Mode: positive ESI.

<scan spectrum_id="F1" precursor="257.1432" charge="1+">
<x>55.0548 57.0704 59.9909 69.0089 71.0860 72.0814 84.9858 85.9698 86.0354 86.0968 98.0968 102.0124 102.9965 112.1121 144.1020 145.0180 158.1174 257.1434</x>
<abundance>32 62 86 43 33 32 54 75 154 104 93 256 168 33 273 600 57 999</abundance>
<label>"C4H7+" "C4H9+" "CH2NS+ (C10H19N3O lost)" "C2HN2O+ (C9H20N2S lost)" "C5H11+ (C6H10N4OS lost)" "C4H10N+ (C7H11N3OS lost)" "C2HN2S+ (C9H20N2O lost)" "C2NOS+ (C9H21N3 lost)" "" "C5H12N+ (C6H9N3OS lost)" "C6H12N+ (C5H9N3OS lost)" "" "C2H3N2OS+ (C9H18N2 lost)" "C7H14N+ (C4H7N3OS lost)" "" "" "" "precursor"</label>
</scan>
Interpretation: Ion C11H21N4OS+, likely [M+H]+ of C11H20N4OS; structure open. (p = 0.96). RT 30 s. CE 57.
Ranked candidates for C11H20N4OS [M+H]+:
- CCCCCCCCSc1nc(N)[nH]c(=O)n1 (in silico), p=10%
- CCCCCCCCOc1nc(=S)nc(N)[nH]1 (in silico), p=4%
- none of these, p=86%

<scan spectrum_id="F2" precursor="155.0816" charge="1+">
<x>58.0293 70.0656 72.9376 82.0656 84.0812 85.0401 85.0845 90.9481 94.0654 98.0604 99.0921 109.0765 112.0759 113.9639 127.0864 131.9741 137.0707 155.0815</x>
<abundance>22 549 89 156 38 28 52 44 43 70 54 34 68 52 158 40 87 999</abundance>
<label>"" "C4H8N+ (C3H3NO2 lost)" "" "C5H8N+ (C2H3NO2 lost)" "C5H10N+ (C2HNO2 lost)" "C3H5N2O+ (C4H6O lost)" "" "" "C6H8N+ (CH3NO2 lost)" "C5H8NO+ (C2H3NO lost)" "C5H11N2+ (C2O2 lost)" "C6H9N2+ (CH2O2 lost)" "C6H10NO+ (HNCO lost)" "" "C6H11N2O+ (CO lost)" "" "C7H9N2O+ (H2O lost)" "precursor"</label>
</scan>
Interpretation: The ion is C7H11N2O2+. (p = 1.00). RT 42 s. CE 57.

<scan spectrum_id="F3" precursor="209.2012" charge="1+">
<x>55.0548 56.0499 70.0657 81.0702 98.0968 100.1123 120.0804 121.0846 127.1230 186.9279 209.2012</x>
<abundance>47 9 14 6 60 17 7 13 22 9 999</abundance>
<label>"C4H7+ (C9H18N2 lost)" "C3H6N+ (C10H19N lost)" "C4H8N+ (C9H17N lost)" "C6H9+ (C7H16N2 lost)" "C6H12N+ (C7H13N lost)" "C6H14N+ (C7H11N lost)" "" "" "C7H15N2+ (C6H10 lost)" "" "precursor"</label>
</scan>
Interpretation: The ion is C13H25N2+. (p = 0.96). RT 43 s. CE 57.
Ranked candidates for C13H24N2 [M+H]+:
- N-(azepan-1-yl)-1-cyclohexylmethanimine, C(=NN1CCCCCC1)C1CCCCC1, p=11%
- none of these, p=89%

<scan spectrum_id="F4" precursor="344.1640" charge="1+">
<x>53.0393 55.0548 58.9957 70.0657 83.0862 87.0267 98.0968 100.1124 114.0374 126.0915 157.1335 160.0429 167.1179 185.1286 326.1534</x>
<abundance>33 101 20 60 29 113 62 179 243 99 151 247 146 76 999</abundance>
<label>"" "C4H7+" "" "C4H8N+" "" "C4H7S+" "C6H12N+" "C6H14N+" "C5H8NS+" "C7H12NO+" "C8H17N2O+ (C7H9NO3S lost)" "C6H10NO2S+ (C9H16N2O2 lost)" "C9H15N2O+ (C6H11NO3S lost)" "C9H17N2O2+ (C6H9NO2S lost)" "C15H24N3O3S+ (H2O lost)"</label>
</scan>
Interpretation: Ion C15H26N3O4S+, likely [M+H]+ of C15H25N3O4S; structure open. (p = 0.92). RT 66 s. CE 57.
Ranked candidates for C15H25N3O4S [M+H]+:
- CC1(C)SC(C(NC=O)C(=O)N2CCCCCC2)NC1C(=O)O, p=47%
- CC1(C)SC(C(N=CN2CCCCCC2)C(=O)O)NC1C(=O)O, p=3%
- none of these, p=50%

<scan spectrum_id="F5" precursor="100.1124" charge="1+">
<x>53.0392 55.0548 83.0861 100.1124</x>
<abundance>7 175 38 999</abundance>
<label>"C4H5+ (C2H9N lost)" "C4H7+ (C2H7N lost)" "C6H11+ (NH3 lost)" "precursor"</label>
</scan>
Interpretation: The ion is C6H14N+. (p = 1.00). RT 99 s. CE 57.

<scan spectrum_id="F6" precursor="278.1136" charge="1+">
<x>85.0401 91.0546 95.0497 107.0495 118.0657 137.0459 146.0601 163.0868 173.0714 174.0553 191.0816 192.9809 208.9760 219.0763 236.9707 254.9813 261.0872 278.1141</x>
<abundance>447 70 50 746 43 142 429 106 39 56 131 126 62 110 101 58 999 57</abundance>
<label>"C3H5N2O+ (C10H11NO3 lost)" "C7H7+ (C6H9N3O4 lost)" "C6H7O+ (C7H9N3O3 lost)" "C7H7O+ (C6H9N3O3 lost)" "C8H8N+ (C5H8N2O4 lost)" "" "C9H8NO+ (C4H8N2O3 lost)" "C9H11N2O+ (C4H5NO3 lost)" "" "C10H8NO2+ (C3H8N2O2 lost)" "C10H11N2O2+ (C3H5NO2 lost)" "" "" "C11H11N2O3+ (C2H5NO lost)" "" "" "C13H13N2O4+ (NH3 lost)" "precursor"</label>
</scan>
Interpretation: Ion C13H16N3O4+, likely [M+H]+ of C13H15N3O4; structure open. (p = 0.79). RT 101 s. CE 57.
Ranked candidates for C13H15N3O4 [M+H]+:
- NC(=O)CC1NC(=O)C(Cc2ccc(O)cc2)NC1=O (in silico), p=18%
- none of these, p=82%

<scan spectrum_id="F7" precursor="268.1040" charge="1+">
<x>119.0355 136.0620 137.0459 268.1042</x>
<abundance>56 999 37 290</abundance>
<label>"C5H3N4+ (C5H11NO4 lost)" "C5H6N5+ (C5H8O4 lost)" "" "precursor"</label>
</scan>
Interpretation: The ion is C10H14N5O4+. Class: Purine nucleosides. (p = 1.00). RT 104 s. CE 57.

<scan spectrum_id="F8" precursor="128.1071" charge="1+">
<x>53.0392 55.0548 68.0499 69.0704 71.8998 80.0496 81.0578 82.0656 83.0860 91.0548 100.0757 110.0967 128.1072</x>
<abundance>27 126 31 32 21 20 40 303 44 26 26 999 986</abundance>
<label>"" "C4H7+ (C3H7NO lost)" "" "" "" "" "" "C5H8N+ (C2H6O lost)" "C6H11+ (CH3NO lost)" "" "" "C7H12N+ (H2O lost)" "precursor"</label>
</scan>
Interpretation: Ion C7H14NO+, likely [M+H]+ of C7H13NO; structure open. (p = 0.81). RT 105 s. CE 57.

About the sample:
Mass spectrometer: Thermo Q Exactive HF hybrid Orbitrap
Run type: medium control
Material: bacterial growth medium
Dose: 20 µM
Medium: Brain Heart Infusion
Sample metadata: chromatography: HILIC; ACQUITY UPLC BEH Amide (150 x 2.1mm,1.7um); sample source: bacterial growth media
Project: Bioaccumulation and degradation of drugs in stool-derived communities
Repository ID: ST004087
